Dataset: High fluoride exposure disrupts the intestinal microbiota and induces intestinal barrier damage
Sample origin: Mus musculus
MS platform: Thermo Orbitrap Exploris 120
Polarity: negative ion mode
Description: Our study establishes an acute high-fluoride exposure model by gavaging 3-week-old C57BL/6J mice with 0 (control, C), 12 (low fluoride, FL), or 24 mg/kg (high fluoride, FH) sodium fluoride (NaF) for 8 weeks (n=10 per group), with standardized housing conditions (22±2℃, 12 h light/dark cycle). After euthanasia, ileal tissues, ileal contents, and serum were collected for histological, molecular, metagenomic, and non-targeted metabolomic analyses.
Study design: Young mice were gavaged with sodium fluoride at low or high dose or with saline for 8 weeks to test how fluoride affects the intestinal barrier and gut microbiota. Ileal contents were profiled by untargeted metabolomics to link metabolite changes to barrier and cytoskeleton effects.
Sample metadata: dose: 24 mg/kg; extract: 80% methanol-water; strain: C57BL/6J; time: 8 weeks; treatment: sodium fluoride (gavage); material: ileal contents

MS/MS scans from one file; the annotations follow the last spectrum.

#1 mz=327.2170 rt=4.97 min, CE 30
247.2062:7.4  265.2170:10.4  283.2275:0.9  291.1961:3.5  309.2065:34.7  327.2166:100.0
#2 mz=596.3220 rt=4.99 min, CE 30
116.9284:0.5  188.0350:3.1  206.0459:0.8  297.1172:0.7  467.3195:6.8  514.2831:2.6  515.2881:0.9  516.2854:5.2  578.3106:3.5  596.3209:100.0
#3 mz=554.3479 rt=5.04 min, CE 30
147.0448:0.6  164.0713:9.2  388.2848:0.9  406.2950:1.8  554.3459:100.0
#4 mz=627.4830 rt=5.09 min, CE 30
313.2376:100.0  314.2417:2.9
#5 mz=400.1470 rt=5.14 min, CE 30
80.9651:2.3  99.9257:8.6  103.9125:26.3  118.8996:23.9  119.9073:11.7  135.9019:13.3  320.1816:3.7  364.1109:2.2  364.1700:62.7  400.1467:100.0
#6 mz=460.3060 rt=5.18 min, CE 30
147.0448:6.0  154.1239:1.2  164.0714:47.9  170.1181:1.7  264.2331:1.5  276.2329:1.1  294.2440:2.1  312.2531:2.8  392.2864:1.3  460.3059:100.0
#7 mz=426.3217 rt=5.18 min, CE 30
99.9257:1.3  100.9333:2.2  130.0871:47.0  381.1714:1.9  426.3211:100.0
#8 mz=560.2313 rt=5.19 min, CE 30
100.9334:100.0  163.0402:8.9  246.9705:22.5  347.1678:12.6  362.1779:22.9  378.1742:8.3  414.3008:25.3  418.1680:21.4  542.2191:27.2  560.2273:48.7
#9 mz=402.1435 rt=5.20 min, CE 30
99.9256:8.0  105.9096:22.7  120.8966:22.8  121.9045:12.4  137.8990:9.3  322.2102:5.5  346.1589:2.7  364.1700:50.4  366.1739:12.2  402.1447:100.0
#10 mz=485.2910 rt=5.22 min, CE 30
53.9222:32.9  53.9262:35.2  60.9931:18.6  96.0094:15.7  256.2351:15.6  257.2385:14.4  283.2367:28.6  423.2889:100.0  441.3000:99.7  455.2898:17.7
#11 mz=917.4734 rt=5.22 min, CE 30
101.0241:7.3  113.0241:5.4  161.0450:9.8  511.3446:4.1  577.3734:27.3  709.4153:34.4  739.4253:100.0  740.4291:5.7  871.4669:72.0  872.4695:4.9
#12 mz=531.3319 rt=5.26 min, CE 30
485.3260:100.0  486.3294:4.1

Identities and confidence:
1 (327.2170): Ion C18H31O5-, likely [M-H]- of C18H32O5; structure open.
Peaks:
327.2166 precursor
309.2065 C18H29O4- (H2O lost)
291.1961 C18H27O3- (2 H2O lost)
265.2170 C17H29O2- (CH2O3 lost)
247.2062 C17H27O- (CH4O4 lost)
2 (596.3220): Unknown.
3 (554.3479): Ion formula C33H48NO6-; adduct and structure open. Estimated probability 1.00.
Peaks:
554.3459 precursor
406.2950 C24H40NO4- (C9H8O2 lost)
388.2848 C24H38NO3- (C9H10O3 lost)
164.0713 C9H10NO2-
147.0448 C9H7O2-
4 (627.4830): Ion formula C36H67O8-; adduct and structure open.
Peaks:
313.2376 C18H33O4-
5 (400.1470): No confident match or formula.
6 (460.3060): Ion C27H42NO5-, likely [M-H]- of C27H43NO5; structure open.
Peaks:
460.3059 precursor
312.2531 C18H34NO3- (C9H8O2 lost)
294.2440 C18H32NO2- (C9H10O3 lost)
164.0714 C9H10NO2-
147.0448 C9H7O2-
Chance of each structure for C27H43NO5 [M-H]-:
O=C(CCCCCCCC1OC1CCCCCCCCO)NC(Cc1ccccc1)C(=O)O (in silico), p=17%
not listed, p=83%
7 (426.3217): Ion C24H44NO5-, likely [M-H]- of C24H45NO5; structure open. Class: Carboxylic acids and derivatives. Estimated probability 0.99.
Peaks:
426.3211 precursor
130.0871 C6H12NO2-
Chance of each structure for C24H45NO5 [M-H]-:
CC(C)CC(NC(=O)CCCCCCCC1OC1CCCCCCCCO)C(=O)O (in silico), p=9%
CCC(C)C(NC(=O)CCCCCCCC1OC1CCCCCCCCO)C(=O)O (in silico), p=8%
not listed, p=83%
8 (560.2313): Not annotated.
9 (402.1435): Not annotated.
10 (485.2910): Ion C29H41O6-, likely [M-H]- of C29H42O6; structure open. Estimated probability 0.97.
Peaks:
441.3000 C28H41O4- (CO2 lost)
423.2889 C28H39O3- (CH2O3 lost)
60.9931 CHO3-
11 (917.4734): Ion formula C45H73O19-; adduct and structure open. Estimated probability 0.99.
Peaks:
871.4669 C44H71O17- (CH2O2 lost)
739.4253 C39H63O13- (C6H10O6 lost)
709.4153 C38H61O12-
577.3734 C33H53O8-
161.0450 C6H9O5-
113.0241 C5H5O3-
101.0241 C4H5O3-
12 (531.3319): Ion formula C31H47O7-; adduct and structure open. Estimated probability 0.99.
Peaks:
485.3260 C30H45O5- (CH2O2 lost)
